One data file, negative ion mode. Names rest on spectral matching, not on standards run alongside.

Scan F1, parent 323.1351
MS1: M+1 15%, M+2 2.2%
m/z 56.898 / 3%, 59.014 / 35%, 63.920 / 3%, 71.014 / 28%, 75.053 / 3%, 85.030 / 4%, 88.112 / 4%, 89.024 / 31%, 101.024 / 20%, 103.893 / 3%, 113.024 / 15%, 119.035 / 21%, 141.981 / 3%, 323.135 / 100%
Ion formula C13H23O9-; adduct and structure open. (p = 1.00). Elutes at 5.0 min. Energy setting: 30.
Fragment ions: 323.135 C13H23O9- precursor; 119.035 C4H7O4-; 113.024 C5H5O3-; 101.024 C4H5O3-; 89.024 C3H5O3-; 85.030 C4H5O2-; 71.014 C3H3O2-; 59.014 C2H3O2-

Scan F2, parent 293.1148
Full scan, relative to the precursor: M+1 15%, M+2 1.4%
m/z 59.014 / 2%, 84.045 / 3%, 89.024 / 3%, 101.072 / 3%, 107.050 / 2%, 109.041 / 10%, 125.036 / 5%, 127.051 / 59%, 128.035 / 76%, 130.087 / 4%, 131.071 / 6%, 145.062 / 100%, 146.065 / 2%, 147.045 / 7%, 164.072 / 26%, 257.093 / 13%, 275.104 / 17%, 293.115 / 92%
Ion formula C14H17N2O5-; adduct and structure open. (p = 1.00). Elutes at 5.0 min. Energy setting: 30.
Fragment ions: 293.115 C14H17N2O5- precursor; 275.104 C14H15N2O4- loss of H2O; 257.093 C14H13N2O3- loss of 2 H2O; 164.072 C9H10NO2-; 147.045 C9H7O2-; 145.062 C5H9N2O3-; 131.071 C6H11O3-; 128.035 C5H6NO3-; 127.051 C5H7N2O2-; 125.036 C5H5N2O2-; 109.041 C5H5N2O-

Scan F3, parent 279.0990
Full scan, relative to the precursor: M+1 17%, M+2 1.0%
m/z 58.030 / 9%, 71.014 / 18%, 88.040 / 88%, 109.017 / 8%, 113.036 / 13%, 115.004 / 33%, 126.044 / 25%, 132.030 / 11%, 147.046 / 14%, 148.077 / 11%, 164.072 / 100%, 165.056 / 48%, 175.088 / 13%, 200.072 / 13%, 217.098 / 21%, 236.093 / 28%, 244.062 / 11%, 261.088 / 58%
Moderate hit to Asp-Phe, NC(CC(=O)O)C(O)=NC(Cc1ccccc1)C(=O)O; C13H16N2O5 as [M-H]-. The formula is firmer than the structure. Belongs to Organic acids and derivatives > Carboxylic acids and derivatives. Elutes at 5.0 min. Energy setting: 30.
Fragment ions: 261.088 C13H13N2O4- loss of H2O; 244.062 C13H10NO4- loss of H2O + NH3; 217.098 C12H13N2O2- loss of CH2O3; 200.072 C12H10NO2- loss of CH5NO3; 175.088 C10H11N2O-; 164.072 C9H10NO2-; 148.077 C9H10NO-; 147.046 C9H7O2-; 126.044 C5H6N2O2-•; 113.036 C4H5N2O2-

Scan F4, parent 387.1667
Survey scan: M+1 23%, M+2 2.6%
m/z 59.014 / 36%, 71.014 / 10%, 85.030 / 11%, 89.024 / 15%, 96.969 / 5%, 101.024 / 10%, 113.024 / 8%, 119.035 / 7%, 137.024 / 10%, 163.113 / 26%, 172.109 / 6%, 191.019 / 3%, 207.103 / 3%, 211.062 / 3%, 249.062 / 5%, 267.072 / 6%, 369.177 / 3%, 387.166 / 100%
Likely formula C18H28O9 ([M-H]-, ion C18H27O9-). Class: Fatty Acyls. (p = 0.94). Elutes at 5.0 min. Energy setting: 30.
Chance of each structure for C18H28O9 [M-H]-: 12:4+3O fatty acyl hexoside, O=C(O)CC1CCC(=O)C1CC=CCCOC1OC(CO)C(O)C(O)C1O: 0.30; CC=CC(CC1C(=O)CCC1CC(=O)O)OC1OC(CO)C(O)C(O)C1O: 0.07; beta-Glucopyranosyl-11-hydroxyjasmonic acid, CC(C=CCC1C(=O)CCC1CC(=O)O)OC1OC(CO)C(O)C(O)C1O: 0.05; O=C(O)CC1CCC(=O)C1CC=CCCOC1C(CO)OC(O)C(O)C1O: 0.04; CCC=CCC1C(=O)CC(OC2OC(CO)C(O)C(O)C2O)C1CC(=O)O: 0.04; other: 0.50
Fragment ions: 387.166 C18H27O9- precursor; 267.072 C9H15O9-; 249.062 C9H13O8-; 207.103 C12H15O3-; 191.019 C6H7O7-; 163.113 C11H15O-; 137.024 C7H5O3-; 119.035 C4H7O4-; 113.024 C5H5O3-; 101.024 C4H5O3-; 89.024 C3H5O3-; 85.030 C4H5O2-; 71.014 C3H3O2-; 59.014 C2H3O2-

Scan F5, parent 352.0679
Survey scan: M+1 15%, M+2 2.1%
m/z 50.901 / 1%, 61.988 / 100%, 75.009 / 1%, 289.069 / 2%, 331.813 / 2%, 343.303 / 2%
The ion is best explained as C15H14NO9-. Elutes at 5.1 min. Energy setting: 30.

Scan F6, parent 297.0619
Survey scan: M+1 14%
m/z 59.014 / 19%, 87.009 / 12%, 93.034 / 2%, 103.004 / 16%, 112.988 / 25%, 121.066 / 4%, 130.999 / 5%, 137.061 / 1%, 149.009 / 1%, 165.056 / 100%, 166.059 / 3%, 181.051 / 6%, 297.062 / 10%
Likely formula C13H14O8 ([M-H]-, ion C13H13O8-). (p = 1.00). Elutes at 5.2 min. Energy setting: 30.
Chance of each structure for C13H14O8 [M-H]-: O=C(CCc1ccc(O)cc1)OC(C(=O)O)C(O)C(=O)O (in silico): 0.12; other: 0.88
Fragment ions: 297.062 C13H13O8- precursor; 181.051 C9H9O4-; 165.056 C9H9O3-; 130.999 C4H3O5-; 112.988 C4HO4-; 103.004 C3H3O4-; 87.009 C3H3O3-; 59.014 C2H3O2-

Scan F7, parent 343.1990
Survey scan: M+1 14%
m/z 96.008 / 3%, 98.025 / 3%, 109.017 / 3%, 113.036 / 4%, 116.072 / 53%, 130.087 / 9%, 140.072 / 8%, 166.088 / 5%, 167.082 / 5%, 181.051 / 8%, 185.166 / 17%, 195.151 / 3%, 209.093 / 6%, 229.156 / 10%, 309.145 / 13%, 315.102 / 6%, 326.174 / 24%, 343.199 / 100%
Likely formula C15H28N4O5 ([M-H]-, ion C15H27N4O5-). (p = 0.98). Elutes at 5.3 min. Energy setting: 30.
Fragment ions: 343.199 C15H27N4O5- precursor; 229.156 C11H21N2O3-; 209.093 C10H13N2O3-; 195.151 C11H19N2O-; 185.166 C10H21N2O-; 166.088 C9H12NO2-; 140.072 C7H10NO2-; 130.087 C6H12NO2-; 116.072 C5H10NO2-; 113.036 C4H5N2O2-; 98.025 C4H4NO2-; 96.008 C4H2NO2-

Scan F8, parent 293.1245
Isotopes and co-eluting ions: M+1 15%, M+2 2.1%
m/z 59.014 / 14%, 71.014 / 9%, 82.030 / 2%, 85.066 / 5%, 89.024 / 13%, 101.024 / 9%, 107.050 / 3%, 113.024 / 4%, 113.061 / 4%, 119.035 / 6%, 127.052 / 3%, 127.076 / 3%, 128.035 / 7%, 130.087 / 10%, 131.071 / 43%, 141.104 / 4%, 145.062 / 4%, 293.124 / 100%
Likely formula C12H22O8 ([M-H]-, ion C12H21O8-). (p = 0.96). Elutes at 5.3 min. Energy setting: 30.
Fragment ions: 293.124 C12H21O8- precursor; 131.071 C6H11O3-; 127.076 C7H11O2-; 119.035 C4H7O4-; 113.061 C6H9O2-; 113.024 C5H5O3-; 107.050 C7H7O-; 101.024 C4H5O3-; 89.024 C3H5O3-; 85.066 C5H9O-; 71.014 C3H3O2-; 59.014 C2H3O2-

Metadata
Acquired on: Thermo Scientific Q Exactive Plus
Accession: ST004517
